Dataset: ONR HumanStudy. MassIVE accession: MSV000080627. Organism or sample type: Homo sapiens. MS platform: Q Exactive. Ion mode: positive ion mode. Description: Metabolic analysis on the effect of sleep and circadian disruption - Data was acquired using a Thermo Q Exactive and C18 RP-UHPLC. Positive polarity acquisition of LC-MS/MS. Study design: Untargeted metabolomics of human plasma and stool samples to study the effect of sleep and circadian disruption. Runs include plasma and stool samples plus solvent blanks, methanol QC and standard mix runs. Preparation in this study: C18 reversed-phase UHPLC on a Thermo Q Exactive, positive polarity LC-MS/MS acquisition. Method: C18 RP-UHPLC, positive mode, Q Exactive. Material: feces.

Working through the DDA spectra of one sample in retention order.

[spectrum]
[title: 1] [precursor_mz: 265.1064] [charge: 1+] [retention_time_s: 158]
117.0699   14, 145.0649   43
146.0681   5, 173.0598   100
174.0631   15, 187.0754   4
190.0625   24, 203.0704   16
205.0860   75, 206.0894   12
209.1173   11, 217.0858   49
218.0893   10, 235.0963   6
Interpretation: Ion formula C14H17O5+; adduct and structure open. Estimated probability 1.00.
Ranked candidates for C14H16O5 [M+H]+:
- COC(=O)C=CC=Cc1cc(OC)c(O)c(OC)c1 14%
- none of these 86%
Assigned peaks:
- m/z 117.0699 C9H9+
- m/z 145.0649 C10H9O+
- m/z 173.0598 C11H9O2+ loss of C3H8O3
- m/z 187.0754 C12H11O2+ loss of C2H6O3
- m/z 203.0704 C12H11O3+ loss of C2H6O2
- m/z 205.0860 C12H13O3+ loss of C2H4O2
- m/z 209.1173 C12H17O3+ loss of C2O2
- m/z 217.0858 C13H13O3+ loss of CH4O2
- m/z 235.0963 C13H15O4+ loss of CH2O

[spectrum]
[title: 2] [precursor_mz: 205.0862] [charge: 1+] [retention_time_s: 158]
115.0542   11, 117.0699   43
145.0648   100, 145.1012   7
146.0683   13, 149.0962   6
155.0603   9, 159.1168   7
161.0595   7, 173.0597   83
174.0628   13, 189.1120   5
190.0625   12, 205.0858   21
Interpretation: Ion formula C12H13O3+; adduct and structure open. Estimated probability 1.00.
Assigned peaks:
- m/z 115.0542 C9H7+ loss of C3H6O3
- m/z 117.0699 C9H9+ loss of C3H4O3
- m/z 145.0648 C10H9O+ loss of C2H4O2
- m/z 149.0962 C10H13O+ loss of C2O2
- m/z 161.0595 C10H9O2+ loss of C2H4O
- m/z 173.0597 C11H9O2+ loss of CH4O
- m/z 205.0858 C12H13O3+ precursor

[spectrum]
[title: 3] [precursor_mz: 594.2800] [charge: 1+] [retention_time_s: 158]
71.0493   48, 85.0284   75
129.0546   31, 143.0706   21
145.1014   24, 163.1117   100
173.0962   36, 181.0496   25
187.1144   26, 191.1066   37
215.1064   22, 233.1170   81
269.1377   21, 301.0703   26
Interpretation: Ion formula C26H44NO14+; adduct and structure open. Estimated probability 1.00.
Assigned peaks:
- m/z 71.0493 C4H7O+
- m/z 85.0284 C4H5O2+
- m/z 129.0546 C6H9O3+
- m/z 143.0706 C7H11O3+
- m/z 145.1014 C11H13+
- m/z 163.1117 C11H15O+
- m/z 173.0962 C12H13O+
- m/z 181.0496 C9H9O4+
- m/z 191.1066 C12H15O2+
- m/z 215.1064 C14H15O2+
- m/z 233.1170 C14H17O3+
- m/z 269.1377 C14H21O5+
- m/z 301.0703 C16H13O6+

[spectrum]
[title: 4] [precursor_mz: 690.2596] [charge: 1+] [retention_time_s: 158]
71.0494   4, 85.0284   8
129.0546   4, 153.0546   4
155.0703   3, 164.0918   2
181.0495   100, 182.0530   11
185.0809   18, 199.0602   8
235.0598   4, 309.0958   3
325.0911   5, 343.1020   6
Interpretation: C30H44NO17+; most likely C30H40O17 as [M+NH4]+. No structure assigned. Class: Tannins. Estimated probability 0.99.
Ranked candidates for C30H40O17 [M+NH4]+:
- COc1cc(OC)c(OC2OC(COC(=O)c3cc(OC)c(OC4OC(C)C(O)C(O)C4O)c(OC)c3)C(O)C(O)C2O)c(OC)c1 (in silico) 7%
- COc1cc(OC2OC(COC(=O)c3cc(OC)c(OC4OC(C)C(O)C(O)C4O)c(OC)c3)C(O)C(O)C2O)cc(OC)c1OC (in silico) 6%
- none of these 87%
Assigned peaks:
- m/z 71.0494 C4H7O+
- m/z 85.0284 C4H5O2+
- m/z 129.0546 C6H9O3+
- m/z 153.0546 C8H9O3+
- m/z 181.0495 C9H9O4+
- m/z 185.0809 C9H13O4+
- m/z 199.0602 C9H11O5+
- m/z 235.0598 C12H11O5+
- m/z 325.0911 C15H17O8+
- m/z 343.1020 C15H19O9+

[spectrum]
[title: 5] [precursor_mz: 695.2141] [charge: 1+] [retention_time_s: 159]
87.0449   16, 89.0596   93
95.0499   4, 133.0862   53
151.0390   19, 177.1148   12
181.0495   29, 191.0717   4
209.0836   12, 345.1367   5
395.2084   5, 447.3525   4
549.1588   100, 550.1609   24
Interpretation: C30H40NaO17+; most likely C30H40O17 as [M+Na]+. No structure assigned. Class: Tannins. Another ion of the same compound would help confirm this. Estimated probability 0.92.
Assigned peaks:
- m/z 87.0449 C4H7O2+
- m/z 89.0596 C4H9O2+
- m/z 133.0862 C6H13O3+
- m/z 151.0390 C8H7O3+
- m/z 181.0495 C9H9O4+
- m/z 345.1367 C12H25O11+
- m/z 395.2084 C21H31O7+
- m/z 549.1588 C24H30NaO13+

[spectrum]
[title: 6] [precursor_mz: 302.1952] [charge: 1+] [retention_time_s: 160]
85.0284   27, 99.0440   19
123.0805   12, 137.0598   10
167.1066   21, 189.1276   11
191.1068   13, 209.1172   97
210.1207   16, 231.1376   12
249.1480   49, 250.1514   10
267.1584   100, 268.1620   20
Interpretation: C15H28NO5+; most likely C15H24O5 as [M+NH4]+. No structure assigned. Estimated probability 0.98.
Assigned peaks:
- m/z 85.0284 C4H5O2+
- m/z 99.0440 C5H7O2+
- m/z 123.0805 C8H11O+
- m/z 137.0598 C8H9O2+
- m/z 167.1066 C10H15O2+
- m/z 189.1276 C13H17O+
- m/z 191.1068 C12H15O2+
- m/z 209.1172 C12H17O3+ loss of C3H11NO2
- m/z 231.1376 C15H19O2+ loss of H9NO3
- m/z 249.1480 C15H21O3+ loss of 2 H2O + NH3
- m/z 267.1584 C15H23O4+ loss of H2O + NH3

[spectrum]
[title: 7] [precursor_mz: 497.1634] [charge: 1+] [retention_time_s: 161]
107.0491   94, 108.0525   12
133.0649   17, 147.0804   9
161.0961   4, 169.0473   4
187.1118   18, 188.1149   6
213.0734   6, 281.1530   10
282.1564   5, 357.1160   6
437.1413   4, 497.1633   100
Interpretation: C21H30NaO12+; most likely C21H30O12 as [M+Na]+. No structure assigned. Estimated probability 0.98.
Assigned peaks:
- m/z 107.0491 C7H7O+
- m/z 133.0649 C9H9O+
- m/z 147.0804 C10H11O+
- m/z 161.0961 C11H13O+
- m/z 169.0473 C6H10NaO4+
- m/z 187.1118 C13H15O+
- m/z 213.0734 C8H14NaO5+
- m/z 437.1413 C19H26NaO10+ loss of C2H4O2
- m/z 497.1633 C21H30NaO12+ precursor

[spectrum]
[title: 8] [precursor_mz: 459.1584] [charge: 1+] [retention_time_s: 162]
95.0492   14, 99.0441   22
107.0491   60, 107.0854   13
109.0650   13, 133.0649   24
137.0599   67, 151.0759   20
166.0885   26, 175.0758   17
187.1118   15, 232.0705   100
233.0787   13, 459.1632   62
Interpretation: C22H28NaO9+; most likely C22H28O9 as [M+Na]+. No structure assigned. Estimated probability 0.96.
Ranked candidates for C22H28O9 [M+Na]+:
- COc1cc(C(O)C(CO)Oc2c(OC)cc(C=CCO)cc2OC)cc(OC)c1O 44%
- none of these 56%
Assigned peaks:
- m/z 95.0492 C6H7O+
- m/z 99.0441 C5H7O2+
- m/z 107.0491 C7H7O+
- m/z 107.0854 C8H11+
- m/z 109.0650 C7H9O+
- m/z 133.0649 C9H9O+
- m/z 137.0599 C8H9O2+
- m/z 151.0759 C9H11O2+
- m/z 175.0758 C11H11O2+
- m/z 187.1118 C13H15O+
- m/z 459.1632 C22H28NaO9+ precursor

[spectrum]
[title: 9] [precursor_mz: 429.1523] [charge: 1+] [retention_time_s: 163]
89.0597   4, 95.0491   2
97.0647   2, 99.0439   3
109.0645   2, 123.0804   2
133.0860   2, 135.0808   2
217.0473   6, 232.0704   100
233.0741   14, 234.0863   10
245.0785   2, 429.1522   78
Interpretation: C21H26NaO8+; most likely C21H26O8 as [M+Na]+. No structure assigned. Estimated probability 0.95.
Ranked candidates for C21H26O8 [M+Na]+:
- COc1cc(C(O)C(CO)Oc2c(OC)cc(C=CCO)cc2OC)ccc1O 16%
- none of these 84%
Assigned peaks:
- m/z 89.0597 C4H9O2+
- m/z 217.0473 C10H10NaO4+
- m/z 429.1522 C21H26NaO8+ precursor

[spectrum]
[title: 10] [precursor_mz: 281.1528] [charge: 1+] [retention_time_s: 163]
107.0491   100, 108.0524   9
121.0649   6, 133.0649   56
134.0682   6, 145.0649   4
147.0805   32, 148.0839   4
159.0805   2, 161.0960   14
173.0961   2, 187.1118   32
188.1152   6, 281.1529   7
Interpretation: Ion formula C19H21O2+; adduct and structure open. Estimated probability 0.98.
Assigned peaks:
- m/z 107.0491 C7H7O+
- m/z 121.0649 C8H9O+
- m/z 133.0649 C9H9O+
- m/z 145.0649 C10H9O+
- m/z 147.0805 C10H11O+
- m/z 161.0960 C11H13O+
- m/z 187.1118 C13H15O+ loss of C6H6O
- m/z 281.1529 C19H21O2+ precursor

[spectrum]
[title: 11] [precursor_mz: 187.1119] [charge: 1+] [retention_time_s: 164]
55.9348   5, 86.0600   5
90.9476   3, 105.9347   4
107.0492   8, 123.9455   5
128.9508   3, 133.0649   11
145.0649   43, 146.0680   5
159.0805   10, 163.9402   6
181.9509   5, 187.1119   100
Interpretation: Ion formula C13H15O+; adduct and structure open. Estimated probability 0.97.
Assigned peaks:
- m/z 107.0492 C7H7O+ loss of C6H8
- m/z 133.0649 C9H9O+ loss of C4H6
- m/z 145.0649 C10H9O+ loss of C3H6
- m/z 159.0805 C11H11O+ loss of C2H4
- m/z 187.1119 C13H15O+ precursor

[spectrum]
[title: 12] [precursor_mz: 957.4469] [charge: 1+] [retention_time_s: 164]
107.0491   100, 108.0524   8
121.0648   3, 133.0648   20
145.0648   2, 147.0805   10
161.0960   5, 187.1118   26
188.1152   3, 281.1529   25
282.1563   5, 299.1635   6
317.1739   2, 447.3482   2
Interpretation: Ion formula C50H69O18+; adduct and structure open. Estimated probability 0.93.
Ranked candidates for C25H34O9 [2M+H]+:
- OCC1OC(OC(CCc2ccc(O)cc2)CC(O)CCc2ccc(O)cc2)C(O)C(O)C1O 30%
- none of these 70%
Assigned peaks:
- m/z 107.0491 C7H7O+
- m/z 133.0648 C9H9O+
- m/z 147.0805 C10H11O+
- m/z 161.0960 C11H13O+
- m/z 187.1118 C13H15O+
- m/z 281.1529 C19H21O2+
- m/z 299.1635 C19H23O3+

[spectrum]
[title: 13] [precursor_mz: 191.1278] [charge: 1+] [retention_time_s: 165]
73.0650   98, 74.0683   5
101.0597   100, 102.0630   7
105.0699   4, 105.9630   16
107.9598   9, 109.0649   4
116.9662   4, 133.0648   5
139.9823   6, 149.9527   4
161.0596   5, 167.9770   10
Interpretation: C9H19O4+; most likely C9H18O4 as [M+H]+. No structure assigned. Estimated probability 0.90.
Ranked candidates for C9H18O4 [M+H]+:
- 1-(1-methoxypropan-2-yloxy)propan-2-yl acetate, COCC(C)OCC(C)OC(C)=O 35%
- none of these 65%
Assigned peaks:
- m/z 73.0650 C4H9O+
- m/z 101.0597 C5H9O2+ loss of C4H10O2

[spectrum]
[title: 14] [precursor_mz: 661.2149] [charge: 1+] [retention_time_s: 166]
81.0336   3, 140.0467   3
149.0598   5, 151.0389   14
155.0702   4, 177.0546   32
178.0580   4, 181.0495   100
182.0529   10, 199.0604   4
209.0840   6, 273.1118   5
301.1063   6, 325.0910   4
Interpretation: Ion formula C32H37O15+; adduct and structure open. Estimated probability 0.98.
Assigned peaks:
- m/z 149.0598 C9H9O2+
- m/z 151.0389 C8H7O3+
- m/z 177.0546 C10H9O3+
- m/z 181.0495 C9H9O4+
- m/z 199.0604 C9H11O5+
- m/z 273.1118 C16H17O4+
- m/z 301.1063 C17H17O5+

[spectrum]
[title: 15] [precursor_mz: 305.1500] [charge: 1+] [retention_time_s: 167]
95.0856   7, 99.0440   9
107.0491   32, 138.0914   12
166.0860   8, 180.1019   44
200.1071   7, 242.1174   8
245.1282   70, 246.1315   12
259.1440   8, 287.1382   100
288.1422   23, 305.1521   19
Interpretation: C16H21N2O4+; most likely C16H20N2O4 as [M+H]+. No structure assigned. Estimated probability 0.94.
Ranked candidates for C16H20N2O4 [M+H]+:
- CCC1=C(C=C2NC(=O)C(CCC(=O)O)=C2C)NC(=O)C1C 8%
- CCC1C(=O)NC(C=C2NC(=O)C(CCC(=O)O)=C2C)=C1C 8%
- none of these 84%
Assigned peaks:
- m/z 95.0856 C7H11+
- m/z 99.0440 C5H7O2+
- m/z 107.0491 C7H7O+
- m/z 138.0914 C8H12NO+
- m/z 166.0860 C9H12NO2+
- m/z 180.1019 C10H14NO2+
- m/z 200.1071 C13H14NO+
- m/z 242.1174 C15H16NO2+ loss of CH5NO2
- m/z 245.1282 C14H17N2O2+ loss of C2H4O2
- m/z 259.1440 C15H19N2O2+ loss of CH2O2
- m/z 287.1382 C16H19N2O3+ loss of H2O
- m/z 305.1521 C16H21N2O4+ precursor

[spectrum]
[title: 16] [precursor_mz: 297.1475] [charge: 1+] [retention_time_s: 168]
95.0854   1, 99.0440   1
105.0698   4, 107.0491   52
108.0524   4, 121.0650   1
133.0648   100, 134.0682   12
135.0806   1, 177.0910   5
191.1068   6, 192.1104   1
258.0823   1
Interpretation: Ion formula C19H21O3+; adduct and structure open. Estimated probability 0.97.
Assigned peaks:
- m/z 105.0698 C8H9+
- m/z 107.0491 C7H7O+
- m/z 133.0648 C9H9O+
- m/z 177.0910 C11H13O2+
- m/z 191.1068 C12H15O2+

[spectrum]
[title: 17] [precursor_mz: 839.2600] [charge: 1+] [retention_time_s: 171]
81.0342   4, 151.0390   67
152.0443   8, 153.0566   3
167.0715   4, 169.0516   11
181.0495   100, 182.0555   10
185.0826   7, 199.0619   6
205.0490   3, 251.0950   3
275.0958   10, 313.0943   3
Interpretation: Ion formula C38H47O21+; adduct and structure open. Estimated probability 0.94.
Assigned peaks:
- m/z 81.0342 C5H5O+
- m/z 151.0390 C8H7O3+
- m/z 181.0495 C9H9O4+
- m/z 199.0619 C9H11O5+
- m/z 275.0958 C8H19O10+

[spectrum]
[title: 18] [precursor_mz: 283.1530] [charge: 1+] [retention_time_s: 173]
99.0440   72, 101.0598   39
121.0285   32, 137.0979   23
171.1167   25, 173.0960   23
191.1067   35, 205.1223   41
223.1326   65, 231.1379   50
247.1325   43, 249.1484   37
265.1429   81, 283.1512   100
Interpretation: Ion formula probably C15H23O5+. Estimated probability 0.90.
Assigned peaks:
- m/z 99.0440 C5H7O2+
- m/z 101.0598 C5H9O2+
- m/z 121.0285 C7H5O2+
- m/z 171.1167 C13H15+
- m/z 173.0960 C12H13O+
- m/z 191.1067 C12H15O2+ loss of C3H8O3
- m/z 205.1223 C13H17O2+ loss of C2H6O3
- m/z 223.1326 C13H19O3+ loss of C2H4O2
- m/z 247.1325 C15H19O3+ loss of 2 H2O
- m/z 265.1429 C15H21O4+ loss of H2O
- m/z 283.1512 C15H23O5+ precursor

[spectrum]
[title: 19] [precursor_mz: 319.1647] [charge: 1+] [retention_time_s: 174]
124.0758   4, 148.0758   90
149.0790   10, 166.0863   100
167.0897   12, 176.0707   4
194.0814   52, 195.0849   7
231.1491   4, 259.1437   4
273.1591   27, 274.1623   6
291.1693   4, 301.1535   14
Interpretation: C17H23N2O4+; most likely C17H22N2O4 as [M+H]+. No structure assigned. Estimated probability 0.96.
Assigned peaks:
- m/z 124.0758 C7H10NO+
- m/z 148.0758 C9H10NO+
- m/z 166.0863 C9H12NO2+
- m/z 194.0814 C10H12NO3+
- m/z 231.1491 C14H19N2O+ loss of C3H4O3
- m/z 273.1591 C16H21N2O2+ loss of CH2O2
- m/z 291.1693 C16H23N2O3+ loss of CO
- m/z 301.1535 C17H21N2O3+ loss of H2O

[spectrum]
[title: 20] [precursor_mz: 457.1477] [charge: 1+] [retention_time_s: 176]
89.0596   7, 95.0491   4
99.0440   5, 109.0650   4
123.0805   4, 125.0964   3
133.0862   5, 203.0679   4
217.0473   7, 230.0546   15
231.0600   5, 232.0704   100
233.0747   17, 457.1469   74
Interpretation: C22H26NaO9+; most likely C22H26O9 as [M+Na]+. No structure assigned. Estimated probability 0.94.
Ranked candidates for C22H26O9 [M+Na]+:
- COc1cc(C(=O)C(CO)Oc2c(OC)cc(C=CCO)cc2OC)cc(OC)c1O (in silico) 13%
- COc1cc(C(O)C(CO)Oc2c(OC)cc(C=CCO)cc2OC)cc2c1OCO2 (in silico) 5%
- none of these 82%
Assigned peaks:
- m/z 89.0596 C4H9O2+
- m/z 95.0491 C6H7O+
- m/z 99.0440 C5H7O2+
- m/z 123.0805 C8H11O+
- m/z 133.0862 C6H13O3+
- m/z 217.0473 C10H10NaO4+
- m/z 457.1469 C22H26NaO9+ precursor

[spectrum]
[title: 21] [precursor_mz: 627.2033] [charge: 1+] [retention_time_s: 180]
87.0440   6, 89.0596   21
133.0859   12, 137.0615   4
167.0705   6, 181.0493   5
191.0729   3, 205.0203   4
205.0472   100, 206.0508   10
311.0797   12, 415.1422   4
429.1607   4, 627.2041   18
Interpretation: C30H36NaO13+; most likely C30H36O13 as [M+Na]+. No structure assigned. Another ion of the same compound would help confirm this. Estimated probability 0.91.
Assigned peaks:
- m/z 87.0440 C4H7O2+
- m/z 89.0596 C4H9O2+
- m/z 133.0859 C6H13O3+
- m/z 167.0705 C9H11O3+
- m/z 181.0493 C9H9O4+
- m/z 205.0472 C9H10NaO4+
- m/z 627.2041 C30H36NaO13+ precursor

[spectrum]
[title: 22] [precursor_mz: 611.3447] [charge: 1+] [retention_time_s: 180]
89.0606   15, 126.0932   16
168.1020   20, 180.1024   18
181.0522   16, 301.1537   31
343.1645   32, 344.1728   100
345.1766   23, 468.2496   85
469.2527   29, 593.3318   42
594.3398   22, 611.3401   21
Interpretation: C33H47N4O7+; most likely C33H46N4O7 as [M+H]+. No structure assigned. Class: Tetrapyrroles and derivatives. Estimated probability 0.94.
Assigned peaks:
- m/z 168.1020 C9H14NO2+
- m/z 180.1024 C10H14NO2+
- m/z 301.1537 C17H21N2O3+
- m/z 343.1645 C19H23N2O4+
- m/z 593.3318 C33H45N4O6+ loss of H2O
- m/z 611.3401 C33H47N4O7+ precursor

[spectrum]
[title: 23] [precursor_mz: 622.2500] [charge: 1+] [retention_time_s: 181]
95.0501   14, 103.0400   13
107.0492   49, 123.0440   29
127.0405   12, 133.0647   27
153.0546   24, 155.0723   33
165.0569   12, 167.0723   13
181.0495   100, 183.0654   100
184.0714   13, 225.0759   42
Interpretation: Ion formula C30H40NO13+; adduct and structure open. Estimated probability 0.99.
Assigned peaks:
- m/z 95.0501 C6H7O+
- m/z 103.0400 C4H7O3+
- m/z 107.0492 C7H7O+
- m/z 123.0440 C7H7O2+
- m/z 127.0405 C6H7O3+
- m/z 133.0647 C9H9O+
- m/z 153.0546 C8H9O3+
- m/z 181.0495 C9H9O4+
- m/z 183.0654 C9H11O4+
- m/z 225.0759 C11H13O5+

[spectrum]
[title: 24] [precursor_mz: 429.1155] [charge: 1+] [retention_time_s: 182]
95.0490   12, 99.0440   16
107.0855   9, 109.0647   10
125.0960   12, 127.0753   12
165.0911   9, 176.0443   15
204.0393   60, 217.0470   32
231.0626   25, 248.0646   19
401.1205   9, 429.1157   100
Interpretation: C20H22NaO9+; most likely C20H22O9 as [M+Na]+. No structure assigned. Estimated probability 0.94.
Ranked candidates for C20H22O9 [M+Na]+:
- COc1cc(C(=O)C(CO)Oc2c(OC)cc(C=O)cc2OC)cc(OC)c1O (in silico) 13%
- none of these 87%
Assigned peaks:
- m/z 95.0490 C6H7O+
- m/z 99.0440 C5H7O2+
- m/z 107.0855 C8H11+
- m/z 109.0647 C7H9O+
- m/z 125.0960 C8H13O+
- m/z 127.0753 C7H11O2+
- m/z 165.0911 C10H13O2+
- m/z 217.0470 C10H10NaO4+
- m/z 231.0626 C11H12NaO4+
- m/z 401.1205 C19H22NaO8+ loss of CO
- m/z 429.1157 C20H22NaO9+ precursor

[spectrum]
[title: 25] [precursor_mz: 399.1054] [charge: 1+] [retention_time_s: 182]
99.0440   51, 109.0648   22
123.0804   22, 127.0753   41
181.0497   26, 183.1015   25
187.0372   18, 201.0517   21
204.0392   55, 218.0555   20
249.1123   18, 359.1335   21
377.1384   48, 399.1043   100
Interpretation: C19H20NaO8+; most likely C19H20O8 as [M+Na]+. No structure assigned. Estimated probability 0.96.
Assigned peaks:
- m/z 99.0440 C5H7O2+
- m/z 109.0648 C7H9O+
- m/z 123.0804 C8H11O+
- m/z 127.0753 C7H11O2+
- m/z 181.0497 C9H9O4+
- m/z 183.1015 C10H15O3+
- m/z 187.0372 C9H8NaO3+
- m/z 201.0517 C10H10NaO3+
- m/z 249.1123 C14H17O4+
- m/z 399.1043 C19H20NaO8+ precursor

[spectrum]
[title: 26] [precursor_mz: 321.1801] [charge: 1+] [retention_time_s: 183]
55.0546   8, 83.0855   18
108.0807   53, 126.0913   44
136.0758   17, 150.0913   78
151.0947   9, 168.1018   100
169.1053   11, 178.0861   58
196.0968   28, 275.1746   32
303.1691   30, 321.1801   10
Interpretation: C17H25N2O4+; most likely C17H24N2O4 as [M+H]+. No structure assigned. Estimated probability 0.92.
Assigned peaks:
- m/z 55.0546 C4H7+
- m/z 83.0855 C6H11+
- m/z 108.0807 C7H10N+
- m/z 126.0913 C7H12NO+
- m/z 136.0758 C8H10NO+
- m/z 150.0913 C9H12NO+
- m/z 168.1018 C9H14NO2+
- m/z 178.0861 C10H12NO2+
- m/z 196.0968 C10H14NO3+
- m/z 275.1746 C16H23N2O2+ loss of CH2O2
- m/z 303.1691 C17H23N2O3+ loss of H2O
- m/z 321.1801 C17H25N2O4+ precursor

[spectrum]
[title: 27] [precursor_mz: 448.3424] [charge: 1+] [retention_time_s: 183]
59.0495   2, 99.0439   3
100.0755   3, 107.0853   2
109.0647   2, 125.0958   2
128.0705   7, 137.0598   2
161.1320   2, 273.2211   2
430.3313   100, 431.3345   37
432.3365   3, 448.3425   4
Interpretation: Ion formula C27H46NO4+; adduct and structure open. Class: Steroids and steroid derivatives. Estimated probability 1.00.
Assigned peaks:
- m/z 128.0705 C6H10NO2+
- m/z 430.3313 C27H44NO3+ loss of H2O
- m/z 448.3425 C27H46NO4+ precursor

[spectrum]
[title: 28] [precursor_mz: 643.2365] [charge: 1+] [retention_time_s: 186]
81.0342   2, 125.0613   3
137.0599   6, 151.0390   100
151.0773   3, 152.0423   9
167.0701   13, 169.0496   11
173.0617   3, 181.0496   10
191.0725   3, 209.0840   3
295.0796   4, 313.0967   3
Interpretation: Ion formula C33H39O13+; adduct and structure open. Class: Tannins. Estimated probability 0.97.
Assigned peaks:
- m/z 137.0599 C8H9O2+
- m/z 151.0390 C8H7O3+
- m/z 167.0701 C9H11O3+
- m/z 169.0496 C8H9O4+
- m/z 181.0496 C9H9O4+
- m/z 295.0796 C14H15O7+

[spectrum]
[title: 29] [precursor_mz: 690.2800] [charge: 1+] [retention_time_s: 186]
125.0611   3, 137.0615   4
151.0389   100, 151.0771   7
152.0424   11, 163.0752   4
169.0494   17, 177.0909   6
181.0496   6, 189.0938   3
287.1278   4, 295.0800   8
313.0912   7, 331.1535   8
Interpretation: C34H44NO14+; most likely C34H40O14 as [M+NH4]+. No structure assigned. Class: Tannins. Estimated probability 0.99.
Ranked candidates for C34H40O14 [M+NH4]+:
- COc1cc(C(=O)OCC2OC(OCC3c4cc(CCCO)cc(OC)c4OC3c3ccc(O)c(OC)c3)C(O)C(O)C2O)ccc1O (in silico) 9%
- Saccharumoside A, COc1cc(C(=O)OCC2OC(Oc3ccc(C4Oc5c(OC)cc(CCCO)cc5C4CO)cc3OC)C(O)C(O)C2O)ccc1O 8%
- COc1cc(OC2OC(COC(=O)c3ccc(O)c(OC)c3)C(O)C(O)C2O)cc(C2Oc3c(OC)cc(CCCO)cc3C2CO)c1 7%
- none of these 76%
Assigned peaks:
- m/z 151.0389 C8H7O3+
- m/z 163.0752 C10H11O2+
- m/z 169.0494 C8H9O4+
- m/z 177.0909 C11H13O2+
- m/z 181.0496 C9H9O4+
- m/z 287.1278 C17H19O4+
- m/z 295.0800 C14H15O7+
- m/z 313.0912 C14H17O8+
- m/z 331.1535 C19H23O5+

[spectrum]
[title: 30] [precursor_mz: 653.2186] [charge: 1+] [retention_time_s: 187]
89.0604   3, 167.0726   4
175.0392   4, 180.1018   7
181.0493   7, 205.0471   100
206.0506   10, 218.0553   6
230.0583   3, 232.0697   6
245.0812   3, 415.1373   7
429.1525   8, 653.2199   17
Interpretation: C32H38NaO13+; most likely C32H38O13 as [M+Na]+. No structure assigned. Class: Furanoid lignans. Estimated probability 0.98.
Assigned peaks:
- m/z 181.0493 C9H9O4+
- m/z 205.0471 C9H10NaO4+
- m/z 653.2199 C32H38NaO13+ precursor

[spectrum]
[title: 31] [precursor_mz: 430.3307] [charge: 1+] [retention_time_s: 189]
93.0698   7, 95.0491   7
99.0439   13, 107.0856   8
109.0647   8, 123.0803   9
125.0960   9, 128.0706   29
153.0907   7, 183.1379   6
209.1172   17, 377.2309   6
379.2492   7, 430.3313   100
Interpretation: Ion formula C27H44NO3+; adduct and structure open. Estimated probability 0.94.
Assigned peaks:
- m/z 93.0698 C7H9+
- m/z 95.0491 C6H7O+
- m/z 99.0439 C5H7O2+
- m/z 107.0856 C8H11+
- m/z 109.0647 C7H9O+
- m/z 123.0803 C8H11O+
- m/z 125.0960 C8H13O+
- m/z 128.0706 C6H10NO2+
- m/z 153.0907 C9H13O2+
- m/z 183.1379 C11H19O2+
- m/z 209.1172 C12H17O3+
- m/z 430.3313 C27H44NO3+ precursor

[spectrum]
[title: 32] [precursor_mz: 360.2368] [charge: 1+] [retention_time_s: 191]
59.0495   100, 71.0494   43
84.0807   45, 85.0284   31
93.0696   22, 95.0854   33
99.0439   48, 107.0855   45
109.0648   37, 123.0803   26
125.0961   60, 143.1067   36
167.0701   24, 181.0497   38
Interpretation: Ion formula C18H34NO6+; adduct and structure open. Estimated probability 1.00.
Assigned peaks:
- m/z 59.0495 C3H7O+
- m/z 71.0494 C4H7O+
- m/z 85.0284 C4H5O2+
- m/z 93.0696 C7H9+
- m/z 95.0854 C7H11+
- m/z 99.0439 C5H7O2+
- m/z 107.0855 C8H11+
- m/z 109.0648 C7H9O+
- m/z 123.0803 C8H11O+
- m/z 125.0961 C8H13O+
- m/z 143.1067 C8H15O2+
- m/z 167.0701 C9H11O3+
- m/z 181.0497 C9H9O4+

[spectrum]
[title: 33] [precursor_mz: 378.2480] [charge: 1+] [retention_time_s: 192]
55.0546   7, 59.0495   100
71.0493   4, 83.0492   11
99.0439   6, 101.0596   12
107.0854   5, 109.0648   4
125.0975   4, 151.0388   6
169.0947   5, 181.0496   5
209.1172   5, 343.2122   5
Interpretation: C18H36NO7+; most likely C18H32O7 as [M+NH4]+. No structure assigned. Estimated probability 0.97.
Assigned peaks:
- m/z 55.0546 C4H7+
- m/z 59.0495 C3H7O+
- m/z 83.0492 C5H7O+
- m/z 99.0439 C5H7O2+
- m/z 101.0596 C5H9O2+
- m/z 107.0854 C8H11+
- m/z 109.0648 C7H9O+
- m/z 151.0388 C8H7O3+
- m/z 181.0496 C9H9O4+
- m/z 343.2122 C18H31O6+ loss of H2O + NH3
